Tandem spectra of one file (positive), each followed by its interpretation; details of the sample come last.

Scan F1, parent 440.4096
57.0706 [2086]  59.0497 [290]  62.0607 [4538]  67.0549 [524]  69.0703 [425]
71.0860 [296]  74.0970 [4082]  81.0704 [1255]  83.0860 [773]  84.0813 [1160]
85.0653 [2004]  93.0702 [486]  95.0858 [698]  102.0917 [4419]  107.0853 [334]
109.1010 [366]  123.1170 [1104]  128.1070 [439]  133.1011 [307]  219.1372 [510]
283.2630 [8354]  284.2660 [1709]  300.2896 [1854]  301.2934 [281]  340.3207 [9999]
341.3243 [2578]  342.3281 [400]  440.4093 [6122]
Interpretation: C27H54NO3+; most likely C27H53NO3 as [M+H]+. No structure assigned. (p = 0.94). Eluted at 9.8 min.
Possible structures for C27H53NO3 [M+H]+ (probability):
- CCCCCCCCCCCCCCCC(=O)OCCN1C(C)(C)CC(O)CC1(C)C (in silico): 20%
- other: 80%
Fragment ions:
- 57.0706 C4H9+
- 62.0607 C2H8NO+
- 67.0549 C5H7+
- 69.0703 C5H9+
- 74.0970 C4H12N+
- 81.0704 C6H9+
- 83.0860 C6H11+
- 84.0813 C5H10N+
- 85.0653 C5H9O+
- 93.0702 C7H9+
- 95.0858 C7H11+
- 102.0917 C5H12NO+
- 123.1170 C9H15+
- 128.1070 C7H14NO+
- 283.2630 C18H35O2+
- 300.2896 C18H38NO2+
- 340.3207 C21H42NO2+
- 440.4093 C27H54NO3+ (precursor)

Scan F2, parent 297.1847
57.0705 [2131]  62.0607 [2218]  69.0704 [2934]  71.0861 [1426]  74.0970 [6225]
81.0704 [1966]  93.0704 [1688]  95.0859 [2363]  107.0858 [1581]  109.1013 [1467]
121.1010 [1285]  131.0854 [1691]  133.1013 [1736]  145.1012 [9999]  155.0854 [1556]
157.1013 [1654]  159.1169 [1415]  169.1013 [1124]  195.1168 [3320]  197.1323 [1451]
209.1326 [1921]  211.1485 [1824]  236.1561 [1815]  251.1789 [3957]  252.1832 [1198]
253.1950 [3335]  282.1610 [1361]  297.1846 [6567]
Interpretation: The ion is C20H25O2+. Possibly formed in the source. (p = 1.00). Eluted at 9.8 min.
Fragment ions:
- 57.0705 C4H9+
- 69.0704 C5H9+
- 71.0861 C5H11+
- 81.0704 C6H9+
- 93.0704 C7H9+
- 95.0859 C7H11+
- 107.0858 C8H11+
- 109.1013 C8H13+
- 155.0854 C12H11+
- 157.1013 C12H13+
- 169.1013 C13H13+
- 195.1168 C15H15+
- 197.1323 C15H17+
- 209.1326 C16H17+
- 211.1485 C16H19+
- 236.1561 C18H20+•
- 253.1950 C19H25+
- 297.1846 C20H25O2+ (precursor)

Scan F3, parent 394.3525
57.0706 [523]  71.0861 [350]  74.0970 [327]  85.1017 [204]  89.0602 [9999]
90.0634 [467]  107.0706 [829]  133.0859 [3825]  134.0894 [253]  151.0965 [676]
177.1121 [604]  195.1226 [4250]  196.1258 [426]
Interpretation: C21H48NO5+; most likely C21H44O5 as [M+NH4]+. No structure assigned. (p = 0.98). Eluted at 9.9 min.
Possible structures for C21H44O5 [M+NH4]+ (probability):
- 2-[2-[2-(2-tridecoxyethoxy)ethoxy]ethoxy]ethanol, CCCCCCCCCCCCCOCCOCCOCCOCCO: 13%
- 2-[2-[2-(2-tridecan-7-yloxyethoxy)ethoxy]ethoxy]ethanol, CCCCCCC(CCCCCC)OCCOCCOCCOCCO: 6%
- CCCCCCCCCCCC(C)OCCOCCOCCOCCO (in silico): 4%
- other: 77%
Fragment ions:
- 57.0706 C4H9+
- 107.0706 C4H11O3+
- 151.0965 C6H15O4+
- 195.1226 C8H19O5+

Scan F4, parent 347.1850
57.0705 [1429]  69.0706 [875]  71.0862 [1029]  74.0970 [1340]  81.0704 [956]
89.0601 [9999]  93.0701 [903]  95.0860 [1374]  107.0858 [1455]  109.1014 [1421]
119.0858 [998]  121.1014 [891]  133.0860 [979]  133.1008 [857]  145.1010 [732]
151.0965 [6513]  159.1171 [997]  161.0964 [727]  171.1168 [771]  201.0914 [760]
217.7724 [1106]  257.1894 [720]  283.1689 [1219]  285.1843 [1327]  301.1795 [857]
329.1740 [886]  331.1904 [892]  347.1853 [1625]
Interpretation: C20H27O5+; most likely C20H26O5 as [M+H]+. No structure assigned. (p = 0.87). Eluted at 9.9 min.
Fragment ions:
- 57.0705 C4H9+
- 69.0706 C5H9+
- 71.0862 C5H11+
- 81.0704 C6H9+
- 93.0701 C7H9+
- 95.0860 C7H11+
- 107.0858 C8H11+
- 109.1014 C8H13+
- 119.0858 C9H11+
- 151.0965 C6H15O4+
- 161.0964 C11H13O+
- 171.1168 C13H15+
- 201.0914 C13H13O2+
- 283.1689 C19H23O2+
- 301.1795 C19H25O3+
- 347.1853 C20H27O5+ (precursor)

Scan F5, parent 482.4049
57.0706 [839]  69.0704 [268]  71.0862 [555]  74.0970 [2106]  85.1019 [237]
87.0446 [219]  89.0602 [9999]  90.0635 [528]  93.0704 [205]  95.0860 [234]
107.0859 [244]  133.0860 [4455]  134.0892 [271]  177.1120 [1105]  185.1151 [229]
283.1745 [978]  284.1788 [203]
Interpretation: The ion is C25H56NO7+. (p = 0.95). Eluted at 9.9 min.
Fragment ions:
- 57.0706 C4H9+
- 71.0862 C5H11+

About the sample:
Source given for the study: environmental samples
Acquired on: Q Exactive HF
Preparation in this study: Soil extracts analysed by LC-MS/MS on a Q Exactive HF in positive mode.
Setting: forest
Material: forest soil
Method: positive mode LC-MS/MS, Q Exactive HF
Data set: Tuebingen Forest Soil Meta-Metabolome
Repository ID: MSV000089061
